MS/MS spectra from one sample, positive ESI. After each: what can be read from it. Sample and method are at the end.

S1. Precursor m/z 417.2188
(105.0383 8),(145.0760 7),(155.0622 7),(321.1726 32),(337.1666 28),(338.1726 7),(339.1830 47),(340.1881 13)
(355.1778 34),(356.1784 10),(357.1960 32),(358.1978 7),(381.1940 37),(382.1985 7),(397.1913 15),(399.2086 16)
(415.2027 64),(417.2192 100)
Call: Formula C23H29FN2O4 ([M+H]+), rings plus double bonds: 10. No structure assigned. RT 2.6 min.
Assigned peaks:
- 145.0760: C9H9N2+
- 155.0622: C7H8FN2O+
- 337.1666: C21H23NO3+•
- 355.1778: C21H25NO4+•
- 357.1960: C21H26FN2O2+
- 381.1940: C23H27NO4+•
- 399.2086: C23H28FN2O3+
- 417.2192: C23H30FN2O4+ (precursor)

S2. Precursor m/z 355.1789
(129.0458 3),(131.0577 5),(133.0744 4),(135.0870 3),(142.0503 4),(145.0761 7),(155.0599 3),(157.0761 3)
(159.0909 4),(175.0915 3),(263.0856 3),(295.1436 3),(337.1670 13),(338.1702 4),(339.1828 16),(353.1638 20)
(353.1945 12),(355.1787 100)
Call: The ion is best explained as C17H28N2O4P+. RT 2.6 min.
Assigned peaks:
- 145.0761: C9H9N2+
- 155.0599: C10H7N2+
- 157.0761: C10H9N2+
- 337.1670: C17H26N2O3P+
- 355.1787: C17H28N2O4P+ (precursor)

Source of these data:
Source: Sarcophyton glaucum
MS platform: maXis
Method: C18 reverse phase, ESI positive, maXis
Material: soft coral tissue, dried
Latitude and longitude as deposited: 7.27 N, 134.53 E
Extract: dichloromethane-methanol (1:1)
Genotype: clade F
Project: Sarcophyton coral samples from Palau
Keywords: coral
Repository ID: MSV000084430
